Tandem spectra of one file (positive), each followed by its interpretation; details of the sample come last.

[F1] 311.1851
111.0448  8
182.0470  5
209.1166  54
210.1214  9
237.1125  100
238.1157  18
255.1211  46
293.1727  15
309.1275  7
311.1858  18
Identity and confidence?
Likely formula C17H26O5 ([M+H]+, ion C17H27O5+). Estimated probability 0.79. It comes off at 227 s.
Peak formulas, by exact mass: 311.1858 precursor; 293.1727 C17H25O4+ loss of H2O; 255.1211 C13H19O5+ loss of C4H8; 237.1125 C13H17O4+ loss of C4H10O; 209.1166 C12H17O3+; 111.0448 C6H7O2+

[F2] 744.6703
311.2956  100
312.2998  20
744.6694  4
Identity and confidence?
Likely formula C44H86O7 ([M+NH4]+, ion C44H90NO7+). Likely class: Glycerolipids. Estimated probability 0.97. It comes off at 585 s.
Peak formulas, by exact mass: 744.6694 precursor; 311.2956 C20H39O2+
Ranked candidates for C44H86O7 [M+NH4]+: 0.48 CCCCCCCCCCCCCCCCCC(=O)OCCOCCOCCOCCOC(=O)CCCCCCCCCCCCCCCCC; 0.07 CC(C)CCCCCCCCCCCCCCC(=O)OCCOCCOCCOCCOC(=O)CCCCCCCCCCCCCCC(C)C; 0.45 other

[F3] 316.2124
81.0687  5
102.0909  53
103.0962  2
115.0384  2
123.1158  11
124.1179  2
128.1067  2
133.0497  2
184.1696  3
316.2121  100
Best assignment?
Likely formula C16H29NO5 ([M+H]+, ion C16H30NO5+). Estimated probability 0.92. It comes off at 146 s.
Peak formulas, by exact mass: 316.2121 precursor; 184.1696 C11H22NO+; 128.1067 C7H14NO+; 123.1158 C9H15+; 102.0909 C5H12NO+; 81.0687 C6H9+
Ranked candidates for C16H29NO5 [M+H]+: 0.11 COC(=O)CCC(=O)OCCN1C(C)(C)CC(O)CC1(C)C; 0.03 CC1(C)CC(OC(=O)CCCC(=O)O)CC(C)(C)N1CCO (in silico); 0.03 COC(=O)CCC(=O)OC1CC(C)(C)N(CCO)C(C)(C)C1 (in silico); 0.83 other

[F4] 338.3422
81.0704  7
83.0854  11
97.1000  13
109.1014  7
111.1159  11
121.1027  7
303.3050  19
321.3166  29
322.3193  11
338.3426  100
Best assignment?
Ion formula C22H44NO+; adduct and structure open. Likely class: Fatty Acyls. Estimated probability 1.00. It comes off at 479 s.
Peak formulas, by exact mass: 338.3426 precursor; 321.3166 C22H41O+ loss of NH3; 303.3050 C22H39+ loss of H2O + NH3; 111.1159 C8H15+; 109.1014 C8H13+; 97.1000 C7H13+; 83.0854 C6H11+; 81.0704 C6H9+

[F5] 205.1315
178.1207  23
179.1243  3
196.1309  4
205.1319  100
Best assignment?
Ion formula C10H18N2NaO+; adduct and structure open. Estimated probability 0.94. It comes off at 174 s.
Peak formulas, by exact mass: 205.1319 precursor; 178.1207 C9H17NNaO+ loss of HCN

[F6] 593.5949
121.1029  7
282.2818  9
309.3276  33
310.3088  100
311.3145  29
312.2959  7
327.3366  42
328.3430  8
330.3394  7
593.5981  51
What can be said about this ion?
Likely formula C38H76N2O2 ([M+H]+, ion C38H77N2O2+). Likely class: Fatty Acyls. Estimated probability 0.95. It comes off at 584 s.
Peak formulas, by exact mass: 593.5981 precursor; 327.3366 C20H43N2O+; 310.3088 C20H40NO+; 309.3276 C20H41N2+
Ranked candidates for C38H76N2O2 [M+H]+: 0.51 CCCCCCCCCCCCCCCCCC(=O)NCCNC(=O)CCCCCCCCCCCCCCCCC; 0.49 other

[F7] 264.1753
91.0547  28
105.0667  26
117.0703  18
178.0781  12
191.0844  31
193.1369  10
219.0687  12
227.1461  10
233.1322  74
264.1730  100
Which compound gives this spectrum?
Ion formula C19H22N+; adduct and structure open. Estimated probability 0.99. It comes off at 188 s.
Peak formulas, by exact mass: 264.1730 precursor; 233.1322 C18H17+ loss of CH5N; 191.0844 C15H11+ loss of C4H11N; 178.0781 C14H10+•; 117.0703 C9H9+; 91.0547 C7H7+

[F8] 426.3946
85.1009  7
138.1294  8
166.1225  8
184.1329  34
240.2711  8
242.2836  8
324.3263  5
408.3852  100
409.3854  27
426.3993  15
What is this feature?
Likely formula C26H51NO3 ([M+H]+, ion C26H52NO3+). Likely class: Fatty Acyls. Estimated probability 0.95. It comes off at 435 s.
Peak formulas, by exact mass: 408.3852 C26H50NO2+ loss of H2O; 324.3263 C21H42NO+; 242.2836 C16H36N+; 184.1329 C10H18NO2+; 166.1225 C10H16NO+; 85.1009 C6H13+
Ranked candidates for C26H51NO3 [M+H]+: 0.18 CCCCCCCCCCCCCCCCNC(=O)CCCCCCCCC(=O)O (in silico); 0.82 other

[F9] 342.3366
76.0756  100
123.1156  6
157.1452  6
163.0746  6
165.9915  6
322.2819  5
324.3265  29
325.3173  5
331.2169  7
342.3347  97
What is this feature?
Likely formula C21H43NO2 ([M+H]+, ion C21H44NO2+). Likely class: Fatty Acyls. Estimated probability 0.96. It comes off at 416 s.
Peak formulas, by exact mass: 342.3347 precursor; 324.3265 C21H42NO+ loss of H2O; 76.0756 C3H10NO+
Ranked candidates for C21H43NO2 [M+H]+: 0.38 N-(2-hydroxypropyl)octadecanamide, CCCCCCCCCCCCCCCCCC(=O)NCC(C)O; 0.62 other

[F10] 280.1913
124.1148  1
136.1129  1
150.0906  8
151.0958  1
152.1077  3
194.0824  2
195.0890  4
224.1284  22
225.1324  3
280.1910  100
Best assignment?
Likely formula C16H25NO3 ([M+H]+, ion C16H26NO3+). Estimated probability 0.94. It comes off at 286 s.
Peak formulas, by exact mass: 280.1910 precursor; 224.1284 C12H18NO3+ loss of C4H8; 195.0890 C10H13NO3+•; 152.1077 C9H14NO+; 150.0906 C9H12NO+; 136.1129 C9H14N+

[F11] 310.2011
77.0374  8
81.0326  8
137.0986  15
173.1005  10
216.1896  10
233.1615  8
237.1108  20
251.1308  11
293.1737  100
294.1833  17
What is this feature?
Ion formula C17H28NO4+; adduct and structure open. Estimated probability 0.95. It comes off at 301 s.
Peak formulas, by exact mass: 294.1833 C17H26O4+•; 293.1737 C17H25O4+ loss of NH3; 237.1108 C13H17O4+ loss of C4H11N; 81.0326 C5H5O+; 77.0374 C6H5+

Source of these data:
Instrument: maXis
Run details: run type: blank
Project: AMG 500 09202016
Tags: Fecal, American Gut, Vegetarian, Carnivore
